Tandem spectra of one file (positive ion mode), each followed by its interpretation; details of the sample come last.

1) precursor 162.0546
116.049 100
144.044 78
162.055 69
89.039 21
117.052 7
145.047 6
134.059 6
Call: Fragment formulas: 144.044 C9H6NO+, 116.049 C8H6N+, 89.039 C7H5+. Composition C9H8NO2+; not identified further. Elutes at 0.2 min.

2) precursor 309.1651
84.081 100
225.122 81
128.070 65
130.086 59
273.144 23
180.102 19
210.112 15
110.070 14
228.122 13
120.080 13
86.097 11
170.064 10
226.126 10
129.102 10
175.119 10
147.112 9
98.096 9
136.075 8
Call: Fragments: 225.122 C11H17N2O3+, 128.070 C6H10NO2+, 84.081 C5H10N+. [M+H]+ of C12H24N2O7. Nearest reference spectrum fructosyl-lysine, O=C(O)C(N)CCCCNCC(=O)C(O)C(O)C(O)CO; the fit is partial, so an isomer is as likely. Elutes at 0.5 min.

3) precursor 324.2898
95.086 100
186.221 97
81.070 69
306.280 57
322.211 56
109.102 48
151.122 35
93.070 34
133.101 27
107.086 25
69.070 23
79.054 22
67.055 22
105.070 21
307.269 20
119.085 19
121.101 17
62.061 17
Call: Fragment formulas: 306.280 C20H36NO+, 186.221 C12H28N+, 109.102 C8H13+, 95.086 C7H11+, 93.070 C7H9+, 81.070 C6H9+. C20H38NO2+ fits the precursor and fragments; [M+H]+ of C20H37NO2. Structure not assigned. Elutes at 0.4 min.

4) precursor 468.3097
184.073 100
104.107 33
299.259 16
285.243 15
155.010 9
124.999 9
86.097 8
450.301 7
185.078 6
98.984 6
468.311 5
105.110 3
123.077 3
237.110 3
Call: Peaks explained: 299.259 C18H35O3+, 285.243 C17H33O3+, 184.073 C5H15NO4P+, 155.010 C3H8O5P+, 124.999 C2H6O4P+, 104.107 C5H14NO+. lysophosphatidylcholine; LPC 14:0; C22H46NO7P; [M+H]+. Elutes at 5.8 min.

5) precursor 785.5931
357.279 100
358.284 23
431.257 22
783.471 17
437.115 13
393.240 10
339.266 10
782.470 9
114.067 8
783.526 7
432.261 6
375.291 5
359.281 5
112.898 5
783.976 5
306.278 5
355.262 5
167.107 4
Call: Composition C48H81O8+; not identified further. Elutes at 0.4 min.

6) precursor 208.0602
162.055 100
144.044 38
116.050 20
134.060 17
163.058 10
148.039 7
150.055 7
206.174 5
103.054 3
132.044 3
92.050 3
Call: Fragments: 162.055 C9H8NO2+, 144.044 C9H6NO+, 134.060 C8H8NO+, 116.050 C8H6N+. Likely formula C10H9NO4 ([M+H]+, ion C10H10NO4+). Elutes at 0.2 min.
Chance of each structure for C10H9NO4 [M+H]+: 2-(7-hydroxy-2-oxo-1,3-dihydroindol-3-yl)acetic acid, O=C(O)CC1C(=O)Nc2c(O)cccc21 0.14 | 2-(6-hydroxy-2-oxo-1,3-dihydroindol-3-yl)acetic acid, O=C(O)CC1C(=O)Nc2cc(O)ccc21 0.05 | 2-(5-hydroxy-2-oxo-1,3-dihydroindol-3-yl)acetic acid, O=C(O)CC1C(=O)Nc2ccc(O)cc21 (in silico) 0.03 | not listed 0.78

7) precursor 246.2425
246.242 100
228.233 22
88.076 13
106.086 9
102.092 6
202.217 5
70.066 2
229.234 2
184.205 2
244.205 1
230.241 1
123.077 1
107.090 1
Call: Fragment formulas: 228.233 C14H30NO+, 202.217 C12H28NO+, 184.205 C12H26N+. Composition C14H32NO2+; not identified further. Elutes at 4.7 min.

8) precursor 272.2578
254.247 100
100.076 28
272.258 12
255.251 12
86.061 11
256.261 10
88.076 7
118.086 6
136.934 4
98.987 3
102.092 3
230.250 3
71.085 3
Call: Assigned ions: 254.247 C16H32NO+, 100.076 C5H10NO+. Likely formula C16H33NO2 ([M+H]+, ion C16H34NO2+). Elutes at 5.5 min.
Chance of each structure for C16H33NO2 [M+H]+: CCCCCCCCCCCCN1CCOC(O)C1 (in silico) 0.11 | not listed 0.89

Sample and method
Sample origin: Mus musculus
Mass spectrometer: maXis
Preparation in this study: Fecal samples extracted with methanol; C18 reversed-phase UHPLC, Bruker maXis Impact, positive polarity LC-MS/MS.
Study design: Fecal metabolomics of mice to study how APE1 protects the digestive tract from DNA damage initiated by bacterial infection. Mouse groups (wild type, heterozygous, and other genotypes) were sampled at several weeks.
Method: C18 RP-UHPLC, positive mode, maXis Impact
Material: feces
Extract: methanol
Project: SEED Mouse Fecal
